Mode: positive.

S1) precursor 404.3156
74.0970 100 C4H12N+
331.2266 25 C21H31O3+
81.0704 19 C6H9+
95.0860 18 C7H11+
133.1012 13
107.0858 13 C8H11+
121.1012 13
57.0705 13 C4H9+
69.0705 12 C5H9+
109.1014 12 C8H13+
Identity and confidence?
Composition C25H42NO3+; not identified further. Eluted at 9.7 min.

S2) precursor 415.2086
161.0960 100 C11H13O+
107.0859 54 C8H11+
95.0859 51 C7H11+
81.0704 49 C6H9+
133.1012 48
119.0857 45 C9H11+
121.1013 45
93.0703 43 C7H9+
109.1014 42 C8H13+
105.0701 34 C8H9+
Which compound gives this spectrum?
Ion C22H32NaO6+, likely [M+Na]+ of C22H32O6; structure open. Eluted at 9.7 min.

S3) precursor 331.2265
271.2052 100 C19H27O+
253.1947 95 C19H25+
215.1429 66 C15H19O+
331.2268 59 precursor
197.1324 44 C15H17+
123.1169 43 C9H15+
147.0803 31
189.1272 30 C13H17O+
109.1014 27 C8H13+
211.1479 26 C16H19+
Which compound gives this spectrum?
Composition C21H31O3+; not identified further. Class: Prenol lipids. Eluted at 9.8 min.

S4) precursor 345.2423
175.1116 100 C12H15O+
149.0960 41
345.2421 25 precursor
189.1272 23 C13H17O+
107.0858 15 C8H11+
203.1065 14 C13H15O2+
121.1012 14
95.0859 13 C7H11+
147.1168 13
161.0961 13 C11H13O+
Identity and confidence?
Composition C22H33O3+; not identified further. Eluted at 9.8 min.

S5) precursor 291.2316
191.1792 100 C14H23+
95.0859 18 C7H11+
192.1827 17
291.2313 13 precursor
135.1168 12
97.0651 11 C6H9O+
109.1014 11 C8H13+
121.1013 10
81.0704 9 C6H9+
137.1325 8 C10H17+
What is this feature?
Composition C19H31O2+; not identified further. Eluted at 9.8 min.

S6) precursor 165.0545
147.0440 100 C9H7O2+
119.0493 27 C8H7O+
148.0474 12
91.0547 6 C7H7+
107.0858 4
What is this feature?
Composition C9H9O3+; not identified further. Class: Cinnamic acids and derivatives. Eluted at 9.8 min.

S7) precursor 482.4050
89.0602 100
133.0860 44
283.1750 11 C12H27O7+
177.1122 10
74.0970 9
90.0635 5
187.1118 5 C13H15O+
95.0860 4 C7H11+
81.0704 4 C6H9+
Best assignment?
Ion C25H56NO7+, likely [M+NH4]+ of C25H52O7; structure open. Class: Organooxygen compounds. Eluted at 9.8 min.
Candidates for C25H52O7 [M+NH4]+, with the chance of each: CCCCCCCCCCCCCOCCOCCOCCOCCOCCOCCO, p=0.21; CCCCCCCCCCCC(C)OCCOCCOCCOCCOCCOCCO (in silico), p=0.12; CC(C)CCCCCCCCCCOCCOCCOCCOCCOCCOCCO, p=0.03; not listed, p=0.64

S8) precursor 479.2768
89.0602 100
133.0860 48
479.2751 40 precursor
353.2085 20 C21H30NaO3+
283.1749 15
177.1121 12
74.0970 7
354.2122 5
What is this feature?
Composition C28H40NaO5+; not identified further. This ion alone may not settle the call. Eluted at 9.8 min.

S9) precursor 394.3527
89.0602 100
195.1227 42 C8H19O5+
133.0860 37
74.0970 13
107.0705 8 C4H11O3+
57.0705 7 C4H9+
81.0704 6 C6H9+
151.0965 6 C6H15O4+
177.1122 6
95.0859 6 C7H11+
Best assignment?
Ion C21H48NO5+, likely [M+NH4]+ of C21H44O5; structure open. Class: Organooxygen compounds. Eluted at 9.9 min.
Candidates for C21H44O5 [M+NH4]+, with the chance of each: 2-[2-[2-(2-tridecoxyethoxy)ethoxy]ethoxy]ethanol, CCCCCCCCCCCCCOCCOCCOCCOCCO, p=0.13; 2-[2-[2-(2-tridecan-7-yloxyethoxy)ethoxy]ethoxy]ethanol, CCCCCCC(CCCCCC)OCCOCCOCCOCCO, p=0.06; CCCCCCCCCCCC(C)OCCOCCOCCOCCO (in silico), p=0.04; not listed, p=0.77

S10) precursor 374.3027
374.3025 100 precursor
81.0704 31 C6H9+
95.0860 27 C7H11+
69.0705 25 C5H9+
109.1014 22 C8H13+
93.0703 21 C7H9+
121.1012 21
107.0859 20 C8H11+
89.0603 20
74.0970 18 C4H12N+
Identity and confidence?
Composition C22H41NNaO2+; not identified further. This ion alone may not settle the call. Eluted at 10.0 min.

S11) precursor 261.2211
95.0858 100 C7H11+
261.2181 91
81.0704 82 C6H9+
121.1012 66
107.0858 64 C8H11+
187.1481 64 C14H19+
215.1431 59
109.1014 54 C8H13+
243.2106 54 C18H27+
147.1168 54
Which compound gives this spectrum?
Composition C18H29O+; not identified further. Class: Fatty Acyls. Eluted at 10.0 min.

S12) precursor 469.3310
95.0860 100 C7H11+
81.0704 94 C6H9+
74.0970 91
109.1014 82 C8H13+
121.1014 64
107.0858 64 C8H11+
135.1170 57
93.0703 54 C7H9+
133.1012 53
69.0705 47 C5H9+
Annotation?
Composition C30H45O4+; not identified further. Class: Prenol lipids. Eluted at 10.1 min.

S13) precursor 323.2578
191.1794 100
95.0859 38 C7H11+
81.0704 29 C6H9+
109.1014 29 C8H13+
149.1325 27 C11H17+
151.1117 25 C10H15O+
69.0705 23 C5H9+
107.0858 23 C8H11+
121.1013 20
135.1169 19
What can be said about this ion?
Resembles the [M+H]+ spectrum of FA 18:2;O (m/z 297.2424); the precursor differs by +C2H2. Likely C20H34O3, observed as [M+H]+. The scaffold is a hypothesis. Eluted at 10.1 min.

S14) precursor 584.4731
89.0602 100 C4H9O2+
133.0860 51
74.0970 47
177.1122 11 C8H17O4+
95.0860 8 C7H11+
109.1015 8 C8H13+
57.0706 8 C4H9+
81.0705 7 C6H9+
107.0858 7 C8H11+
93.0704 5 C7H9+
Which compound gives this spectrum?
Composition C30H66NO9+; not identified further. Class: Organooxygen compounds. Eluted at 10.1 min.

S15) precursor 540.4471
89.0601 100
133.0859 52
74.0970 23
177.1120 11
327.2008 6 C14H31O8+
90.0634 5
57.0706 5 C4H9+
What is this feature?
Composition C28H62NO8+; not identified further. Class: Organooxygen compounds. Eluted at 10.1 min.

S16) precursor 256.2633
256.2631 100 precursor
88.0761 19 C4H10NO+
57.0705 12 C4H9+
102.0916 11 C5H12NO+
74.0606 5 C3H8NO+
71.0861 5 C5H11+
116.1071 3 C6H14NO+
69.0704 3 C5H9+
83.0860 2 C6H11+
85.1017 2 C6H13+
Which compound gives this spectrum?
Composition C16H34NO+; not identified further. Class: Fatty Acyls. Possibly formed in the source. Eluted at 10.1 min.

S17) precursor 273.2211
273.2209 100 precursor
163.1116 43 C11H15O+
217.1586 18 C15H21O+
109.1014 17 C8H13+
95.0859 14 C7H11+
199.1480 12 C15H19+
107.0858 12 C8H11+
133.1012 10
123.1170 10 C9H15+
93.0703 9 C7H9+
Annotation?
Composition C19H29O+; not identified further. Eluted at 10.2 min.

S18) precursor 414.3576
104.0709 100 C4H10NO2+
69.0705 35 C5H9+
83.0860 34 C6H11+
97.1016 27 C7H13+
57.0706 19 C4H9+
95.0859 19 C7H11+
81.0703 19 C6H9+
71.0861 15 C5H11+
55.0549 15 C4H7+
109.1013 15 C8H13+
What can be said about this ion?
Composition C24H48NO4+; not identified further. Eluted at 10.2 min.

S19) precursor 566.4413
74.0970 100 C4H12N+
95.0859 28 C7H11+
81.0704 24 C6H9+
121.1014 21
69.0705 21 C5H9+
161.1324 19 C12H17+
107.0857 19 C8H11+
109.1013 17 C8H13+
119.0856 17 C9H11+
83.0860 17 C6H11+
Annotation?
Tentative composition C33H60NO6+. Eluted at 10.3 min.

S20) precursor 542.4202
74.0970 100
57.0705 11 C4H9+
317.2109 9 C20H29O3+
107.0858 6 C8H11+
95.0861 6 C7H11+
135.1170 6
109.1015 5 C8H13+
93.0704 5 C7H9+
81.0703 4 C6H9+
75.1002 4
Identity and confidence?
Composition C34H56NO4+; not identified further. Eluted at 10.3 min.

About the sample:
Source given for the study: environmental samples
MS platform: Q Exactive HF
Preparation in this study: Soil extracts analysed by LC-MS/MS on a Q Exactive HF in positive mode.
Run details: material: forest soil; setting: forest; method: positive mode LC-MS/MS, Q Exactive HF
Data set: Tuebingen Forest Soil Meta-Metabolome
Keywords: Soil, Meta-Metabolome
